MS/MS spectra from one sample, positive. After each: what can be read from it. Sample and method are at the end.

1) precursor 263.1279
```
95.085, 2
105.070, 2
107.085, 3
161.096, 3
177.055, 30 [C10H9O3+ (C5H10O lost)]
185.096, 28 [C13H13O+ (C2H6O3 lost)]
187.075, 29 [C12H11O2+ (C3H8O2 lost)]
195.065, 22 [C10H11O4+ (C5H8 lost)]
199.112, 4
203.107, 6 [C13H15O2+ (C2H4O2 lost)]
205.086, 100 [C12H13O3+ (C3H6O lost)]
217.122, 2
223.097, 13 [C12H15O4+ (C3H4 lost)]
227.107, 41 [C15H15O2+ (2 H2O lost)]
245.117, 39 [C15H17O3+ (H2O lost)]
245.154, 5
263.128, 75 [C15H19O4+ (precursor)]
```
Ion formula C15H19O4+; adduct and structure open. Observed at 558 s.

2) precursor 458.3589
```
115.087, 100 [C5H11N2O+]
116.071, 34 [C5H10NO2+]
127.087, 6 [C6H11N2O+]
133.097, 29 [C5H13N2O2+]
172.108, 14 [C7H14N3O2+]
190.119, 4
219.175, 3
280.264, 3
440.349, 4
458.359, 50 [C24H48N3O5+ (precursor)]
```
Ion C24H48N3O5+, likely [M+H]+ of C24H47N3O5; structure open. Class: Carboxylic acids and derivatives. Observed at 558 s.
Candidates for C24H47N3O5 [M+H]+, with the chance of each: CCCCCCCCCCCCCCC(O)CC(=O)NCC(=O)NC(CCCN)C(=O)O (in silico), p=0.22; something else, p=0.78

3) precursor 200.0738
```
91.054, 60 [C7H7+ (C2H7NO2S lost)]
107.049, 9 [C7H7O+ (C2H7NOS lost)]
109.065, 100 [C7H9O+ (C2H5NOS lost)]
119.060, 33
124.052, 2
128.951, 2
155.016, 85 [C7H7O2S+ (C2H7N lost)]
200.074, 6 [C9H14NO2S+ (precursor)]
```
Ion formula C9H14NO2S+; adduct and structure open. Class: Benzene and substituted derivatives. Observed at 559 s.

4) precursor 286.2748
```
81.070, 3
83.086, 4
95.085, 5 [C7H11+ (C10H25NO2 lost)]
97.101, 3
109.101, 5 [C8H13+ (C9H23NO2 lost)]
121.102, 3
123.080, 2
123.117, 3
226.253, 100 [C15H32N+ (C2H4O2 lost)]
233.153, 5
250.090, 8
251.164, 7
268.100, 9
```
Ion C17H36NO2+, likely [M+H]+ of C17H35NO2; structure open. Observed at 560 s.
Candidates for C17H35NO2 [M+H]+, with the chance of each: 3-aminoheptadecanoic acid, CCCCCCCCCCCCCCC(N)CC(=O)O, p=0.13; something else, p=0.87

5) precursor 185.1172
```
83.049, 33 [C5H7O+ (C5H10O2 lost)]
84.960, 4
101.060, 100 [C5H9O2+ (C5H8O lost)]
111.044, 66 [C6H7O2+ (C4H10O lost)]
116.972, 3
117.980, 4
129.055, 43 [C6H9O3+ (C4H8 lost)]
147.065, 5
```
Ion formula C10H17O3+; adduct and structure open. Observed at 561 s.

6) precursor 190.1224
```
105.070, 2 [C8H9+ (C4H7NO lost)]
107.906, 1
145.101, 32 [C11H13+ (CH3NO lost)]
147.068, 2
148.076, 3 [C9H10NO+ (C3H6 lost)]
149.023, 1
166.943, 3
172.111, 2 [C12H14N+ (H2O lost)]
173.096, 13 [C12H13O+ (NH3 lost)]
190.123, 100 [C12H16NO+ (precursor)]
```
Ion formula C12H16NO+; adduct and structure open. Observed at 562 s.

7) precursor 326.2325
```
81.070, 19 [C6H9+]
93.070, 18 [C7H9+]
95.085, 17 [C7H11+]
105.070, 16 [C8H9+]
107.086, 14 [C8H11+]
119.086, 14 [C9H11+]
121.101, 23 [C9H13+]
131.086, 17 [C10H11+ (C8H21NO4 lost)]
133.101, 26 [C10H13+ (C8H19NO4 lost)]
135.117, 24 [C10H15+ (C8H17NO4 lost)]
145.101, 19 [C11H13+ (C7H19NO4 lost)]
147.117, 27 [C11H15+ (C7H17NO4 lost)]
149.132, 12 [C11H17+ (C7H15NO4 lost)]
159.117, 14 [C12H15+ (C6H17NO4 lost)]
161.096, 23 [C11H13O+ (C7H19NO3 lost)]
163.112, 12 [C11H15O+ (C7H17NO3 lost)]
171.117, 21 [C13H15+ (C5H17NO4 lost)]
175.112, 27 [C12H15O+ (C6H17NO3 lost)]
189.127, 15
227.180, 20 [C17H23+ (CH9NO4 lost)]
237.164, 24 [C18H21+ (H11NO4 lost)]
245.190, 13 [C17H25O+ (CH7NO3 lost)]
255.174, 55 [C18H23O+ (H9NO3 lost)]
272.201, 36 [C18H26NO+ (3 H2O lost)]
273.185, 100 [C18H25O2+ (2 H2O + NH3 lost)]
290.211, 49 [C18H28NO2+ (2 H2O lost)]
291.195, 28 [C18H27O3+ (H2O + NH3 lost)]
308.294, 20
```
Ion formula C18H32NO4+; adduct and structure open. Observed at 564 s.

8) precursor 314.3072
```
79.054, 2
81.070, 6 [C6H9+]
83.086, 4
93.070, 4
95.085, 8 [C7H11+]
97.101, 4
107.086, 2
109.101, 3
121.101, 3
135.117, 2
266.284, 12 [C18H36N+ (CH4O2 lost)]
278.284, 10 [C19H36N+ (2 H2O lost)]
296.294, 100 [C19H38NO+ (H2O lost)]
```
Ion C19H40NO2+, likely [M+H]+ of C19H39NO2; structure open. Observed at 567 s.

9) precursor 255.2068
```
81.070, 38 [C6H9+ (C8H18N2O2 lost)]
83.086, 38 [C6H11+ (C8H16N2O2 lost)]
85.065, 8 [C5H9O+ (C9H18N2O lost)]
93.070, 11 [C7H9+ (C7H18N2O2 lost)]
95.085, 100 [C7H11+ (C7H16N2O2 lost)]
97.065, 9 [C6H9O+ (C8H18N2O lost)]
97.101, 25 [C7H13+ (C7H14N2O2 lost)]
107.086, 8 [C8H11+ (C6H16N2O2 lost)]
109.101, 85 [C8H13+ (C6H14N2O2 lost)]
111.080, 10 [C7H11O+ (C7H16N2O lost)]
119.085, 15 [C9H11+ (C5H16N2O2 lost)]
121.101, 7 [C9H13+ (C5H14N2O2 lost)]
123.117, 12 [C9H15+ (C5H12N2O2 lost)]
133.101, 20 [C10H13+ (C4H14N2O2 lost)]
135.117, 8 [C10H15+ (C4H12N2O2 lost)]
137.096, 8 [C9H13O+ (C5H14N2O lost)]
147.117, 11 [C11H15+ (C3H12N2O2 lost)]
149.132, 8 [C11H17+ (C3H10N2O2 lost)]
151.148, 12 [C11H19+ (C3H8N2O2 lost)]
165.164, 9 [C12H21+ (C2H6N2O2 lost)]
175.148, 79 [C13H19+ (CH8N2O2 lost)]
193.159, 46 [C13H21O+ (CH6N2O lost)]
211.169, 20 [C13H23O2+ (CH4N2 lost)]
228.196, 76 [C13H26NO2+ (HCN lost)]
229.180, 9
237.185, 7
238.180, 7 [C14H24NO2+ (NH3 lost)]
255.208, 16 [C14H27N2O2+ (precursor)]
```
Ion formula C14H27N2O2+; adduct and structure open. Observed at 568 s.

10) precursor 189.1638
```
77.006, 3
79.054, 3 [C6H7+ (C8H14 lost)]
81.070, 21 [C6H9+ (C8H12 lost)]
83.086, 10 [C6H11+ (C8H10 lost)]
91.021, 2
91.054, 7 [C7H7+ (C7H14 lost)]
93.070, 6 [C7H9+ (C7H12 lost)]
95.086, 52 [C7H11+ (C7H10 lost)]
97.101, 6 [C7H13+ (C7H8 lost)]
101.042, 2
105.070, 20 [C8H9+ (C6H12 lost)]
107.085, 23 [C8H11+ (C6H10 lost)]
109.101, 13 [C8H13+ (C6H8 lost)]
119.086, 51 [C9H11+ (C5H10 lost)]
121.101, 8 [C9H13+ (C5H8 lost)]
128.062, 2
131.085, 2 [C10H11+ (C4H10 lost)]
133.065, 2
133.101, 55 [C10H13+ (C4H8 lost)]
143.086, 9
145.101, 3 [C11H13+ (C3H8 lost)]
147.117, 30 [C11H15+ (C3H6 lost)]
160.124, 2
161.096, 20
161.133, 11 [C12H17+ (C2H4 lost)]
165.021, 17
171.080, 2
189.164, 100 [C14H21+ (precursor)]
```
Ion formula C14H21+; adduct and structure open. Observed at 570 s.

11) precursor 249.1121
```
81.070, 4
95.086, 8 [C7H11+ (C7H6O4 lost)]
99.080, 5 [C6H11O+ (C8H6O3 lost)]
105.070, 5 [C8H9+ (C6H8O4 lost)]
107.085, 5 [C8H11+ (C6H6O4 lost)]
109.101, 2
117.070, 2
119.086, 10 [C9H11+ (C5H6O4 lost)]
121.101, 4
131.086, 7 [C10H11+ (C4H6O4 lost)]
133.101, 9 [C10H13+ (C4H4O4 lost)]
144.093, 3
145.101, 2
147.117, 7 [C11H15+ (C3H2O4 lost)]
157.101, 4 [C12H13+ (C2H4O4 lost)]
159.117, 100 [C12H15+ (C2H2O4 lost)]
161.133, 3
171.081, 3
175.148, 3
177.127, 7 [C12H17O+ (C2O3 lost)]
185.096, 7 [C13H13O+ (CH2O2 + H2O lost)]
189.164, 23
201.164, 2
203.107, 16 [C13H15O2+ (CH2O2 lost)]
207.138, 3
219.175, 15
231.102, 10 [C14H15O3+ (H2O lost)]
```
Ion C14H17O4+, likely [M+H]+ of C14H16O4; structure open. Observed at 571 s.

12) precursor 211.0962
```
81.034, 8 [C5H5O+ (C6H10O3 lost)]
81.070, 15 [C6H9+ (C5H6O4 lost)]
83.086, 8 [C6H11+ (C5H4O4 lost)]
85.065, 7 [C5H9O+ (C6H6O3 lost)]
93.070, 8 [C7H9+ (C4H6O4 lost)]
95.086, 24 [C7H11+ (C4H4O4 lost)]
99.044, 12 [C5H7O2+ (C6H8O2 lost)]
105.070, 11 [C8H9+ (C3H6O4 lost)]
107.085, 13 [C8H11+ (C3H4O4 lost)]
109.065, 6 [C7H9O+ (C4H6O3 lost)]
109.101, 12 [C8H13+ (C3H2O4 lost)]
119.085, 17 [C9H11+ (C2H4O4 lost)]
121.101, 10 [C9H13+ (C2H2O4 lost)]
123.117, 8 [C9H15+ (C2O4 lost)]
133.101, 16 [C10H13+ (CH2O4 lost)]
135.117, 10
147.117, 14
149.060, 13 [C9H9O2+ (C2H6O2 lost)]
151.112, 9
151.148, 9
155.085, 7
165.127, 11
175.112, 12
175.148, 22
183.081, 19
193.122, 23
193.158, 14
211.096, 100 [C11H15O4+ (precursor)]
```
Ion formula C11H15O4+; adduct and structure open. Observed at 572 s.

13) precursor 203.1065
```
81.070, 9 [C6H9+ (C7H6O2 lost)]
83.086, 13 [C6H11+ (C7H4O2 lost)]
91.021, 9
95.086, 12 [C7H11+ (C6H4O2 lost)]
97.101, 7
105.070, 18 [C8H9+ (C5H6O2 lost)]
107.085, 6 [C8H11+ (C5H4O2 lost)]
109.101, 9
117.070, 7 [C9H9+ (C4H6O2 lost)]
119.085, 16 [C9H11+ (C4H4O2 lost)]
121.101, 6 [C9H13+ (C4H2O2 lost)]
129.070, 5 [C10H9+ (C3H6O2 lost)]
131.086, 16 [C10H11+ (C3H4O2 lost)]
133.101, 10 [C10H13+ (C3H2O2 lost)]
143.086, 14 [C11H11+ (C2H4O2 lost)]
144.093, 8
145.064, 6 [C10H9O+ (C3H6O lost)]
145.101, 7 [C11H13+ (C2H2O2 lost)]
147.117, 25 [C11H15+ (C2O2 lost)]
157.101, 24 [C12H13+ (CH2O2 lost)]
159.117, 95 [C12H15+ (CO2 lost)]
161.059, 6 [C10H9O2+ (C3H6 lost)]
161.096, 10 [C11H13O+ (C2H2O lost)]
161.133, 7
175.077, 8
175.112, 100 [C12H15O+ (CO lost)]
185.096, 33 [C13H13O+ (H2O lost)]
203.106, 72 [C13H15O2+ (precursor)]
```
Ion formula C13H15O2+; adduct and structure open. Co-elutes with scan 11, which gives this ion as a fragment: possibly formed in the source. Observed at 572 s.

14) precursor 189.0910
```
95.085, 3
105.070, 7 [C8H9+ (C4H4O2 lost)]
119.085, 6 [C9H11+ (C3H2O2 lost)]
128.062, 11 [C10H8+•]
133.101, 7 [C10H13+ (C2O2 lost)]
143.086, 76 [C11H11+ (CH2O2 lost)]
145.101, 4
161.096, 100 [C11H13O+ (CO lost)]
165.021, 6
189.091, 42 [C12H13O2+ (precursor)]
```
Ion formula C12H13O2+; adduct and structure open. Observed at 573 s.

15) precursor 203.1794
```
79.054, 3 [C6H7+ (C9H16 lost)]
81.070, 37 [C6H9+ (C9H14 lost)]
83.086, 7 [C6H11+ (C9H12 lost)]
91.021, 3
91.054, 3 [C7H7+ (C8H16 lost)]
93.070, 6 [C7H9+ (C8H14 lost)]
95.086, 29 [C7H11+ (C8H12 lost)]
97.101, 5 [C7H13+ (C8H10 lost)]
105.070, 29 [C8H9+ (C7H14 lost)]
107.086, 13 [C8H11+ (C7H12 lost)]
109.101, 19 [C8H13+ (C7H10 lost)]
119.086, 36 [C9H11+ (C6H12 lost)]
121.101, 11 [C9H13+ (C6H10 lost)]
123.117, 6 [C9H15+ (C6H8 lost)]
131.085, 2
133.101, 32 [C10H13+ (C5H10 lost)]
135.117, 3 [C10H15+ (C5H8 lost)]
145.101, 2
147.117, 61 [C11H15+ (C4H8 lost)]
157.101, 3
159.117, 3 [C12H15+ (C3H8 lost)]
160.125, 4
161.097, 2
161.133, 17 [C12H17+ (C3H6 lost)]
175.112, 12
175.148, 9 [C13H19+ (C2H4 lost)]
185.096, 2
203.180, 100 [C15H23+ (precursor)]
```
Ion formula C15H23+; adduct and structure open. Observed at 574 s.

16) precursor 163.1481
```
79.054, 15 [C6H7+ (C6H12 lost)]
81.070, 87 [C6H9+ (C6H10 lost)]
83.086, 2
91.054, 3
93.070, 12 [C7H9+ (C5H10 lost)]
95.049, 3
95.085, 11 [C7H11+ (C5H8 lost)]
105.034, 42
105.070, 3
107.049, 15
107.086, 100 [C8H11+ (C4H8 lost)]
116.966, 2
117.070, 3
121.101, 14 [C9H13+ (C3H6 lost)]
135.080, 8
135.117, 6 [C10H15+ (C2H4 lost)]
139.982, 5
145.065, 3
163.148, 41 [C12H19+ (precursor)]
```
Ion formula C12H19+; adduct and structure open. May be an in-source fragment. Observed at 576 s.

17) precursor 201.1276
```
95.086, 2
131.086, 15 [C10H11+ (C4H6O lost)]
145.065, 6 [C10H9O+ (C4H8 lost)]
145.101, 2
157.101, 3
158.025, 3
159.081, 100 [C11H11O+ (C3H6 lost)]
159.117, 22 [C12H15+ (C2H2O lost)]
173.096, 3
173.133, 4
183.117, 2
201.128, 51 [C14H17O+ (precursor)]
```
Ion formula C14H17O+; adduct and structure open. Observed at 576 s.

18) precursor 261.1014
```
95.085, 3
144.044, 100 [C9H6NO+ (C8H7N lost)]
145.065, 3
159.081, 2
160.084, 2
199.052, 3
202.131, 4
215.053, 2
215.106, 3
216.056, 10
243.101, 3
243.138, 3
243.175, 3
261.102, 42 [C17H13N2O+ (precursor)]
```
Ion C17H13N2O+, likely [M+H]+ of C17H12N2O; structure open. Observed at 576 s.
Candidates for C17H12N2O [M+H]+, with the chance of each: bis(1H-indol-3-yl)methanone, O=C(c1c[nH]c2ccccc12)c1c[nH]c2ccccc12, p=0.06; bis(1H-indol-2-yl)methanone, O=C(c1cc2ccccc2[nH]1)c1cc2ccccc2[nH]1, p=0.04; something else, p=0.90

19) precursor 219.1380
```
131.085, 10 [C10H11+ (C4H8O2 lost)]
145.065, 12 [C10H9O+ (C4H10O lost)]
157.101, 3
159.080, 100 [C11H11O+ (C3H8O lost)]
159.117, 16 [C12H15+ (C2H4O2 lost)]
173.096, 3
173.132, 3
201.127, 77 [C14H17O+ (H2O lost)]
203.143, 3
```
Ion formula C14H19O2+; adduct and structure open. Observed at 578 s.

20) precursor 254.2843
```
81.070, 2 [C6H9+ (C11H27N lost)]
83.086, 21 [C6H11+ (C11H25N lost)]
85.101, 3 [C6H13+ (C11H23N lost)]
87.044, 1
91.054, 1
95.086, 1 [C7H11+ (C10H25N lost)]
97.065, 1
97.101, 16 [C7H13+ (C10H23N lost)]
105.033, 2
107.085, 2
109.101, 1 [C8H13+ (C9H23N lost)]
111.117, 5 [C8H15+ (C9H21N lost)]
115.075, 4
119.085, 1
121.102, 1
157.101, 1
159.117, 2
163.075, 6
173.133, 1
190.168, 1
191.143, 1
213.131, 2
219.138, 5
236.107, 1
236.169, 1
237.092, 1
237.149, 3
254.284, 100 [C17H36N+ (precursor)]
```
Ion formula C17H36N+; adduct and structure open. Observed at 578 s.

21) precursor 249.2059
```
93.070, 4 [C7H9+ (C6H20O4 lost)]
95.085, 14 [C7H11+ (C6H18O4 lost)]
96.089, 7
97.101, 11 [C7H13+ (C6H16O4 lost)]
99.080, 4 [C6H11O+ (C7H18O3 lost)]
101.096, 4
109.101, 9 [C8H13+ (C5H16O4 lost)]
110.104, 6
115.112, 100 [C7H15O+ (C6H14O3 lost)]
117.091, 50 [C6H13O2+ (C7H16O2 lost)]
119.085, 7 [C9H11+ (C4H18O4 lost)]
120.089, 5
121.101, 5 [C9H13+ (C4H16O4 lost)]
137.096, 6
138.099, 5
145.101, 5
155.107, 16
156.110, 26
157.101, 6
159.117, 4
173.154, 49 [C10H21O2+ (C3H8O2 lost)]
179.070, 7
189.091, 29
189.127, 4
203.143, 6
213.127, 17
231.138, 77
231.175, 4
```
Ion C13H29O4+, likely [M+H]+ of C13H28O4; structure open. Class: Organooxygen compounds. Observed at 578 s.

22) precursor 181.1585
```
79.054, 13 [C6H7+ (C6H14O lost)]
81.070, 45 [C6H9+ (C6H12O lost)]
83.049, 8 [C5H7O+ (C7H14 lost)]
83.086, 44 [C6H11+ (C6H10O lost)]
85.065, 9 [C5H9O+ (C7H12 lost)]
93.070, 29 [C7H9+ (C5H12O lost)]
95.086, 37 [C7H11+ (C5H10O lost)]
97.065, 17 [C6H9O+ (C6H12 lost)]
97.101, 33 [C7H13+ (C5H8O lost)]
99.080, 4 [C6H11O+ (C6H10 lost)]
107.086, 53 [C8H11+ (C4H10O lost)]
109.101, 20 [C8H13+ (C4H8O lost)]
111.044, 18
111.080, 17 [C7H11O+ (C5H10 lost)]
116.972, 10
121.101, 42 [C9H13+ (C3H8O lost)]
123.080, 6 [C8H11O+ (C4H10 lost)]
123.117, 13 [C9H15+ (C3H6O lost)]
125.060, 8
125.096, 9 [C8H13O+ (C4H8 lost)]
135.080, 6
135.117, 18 [C10H15+ (C2H6O lost)]
137.133, 4 [C10H17+ (C2H4O lost)]
139.988, 5
145.101, 6
163.112, 7
163.148, 100 [C12H19+ (H2O lost)]
181.159, 72 [C12H21O+ (precursor)]
```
Ion formula C12H21O+; adduct and structure open. Observed at 580 s.
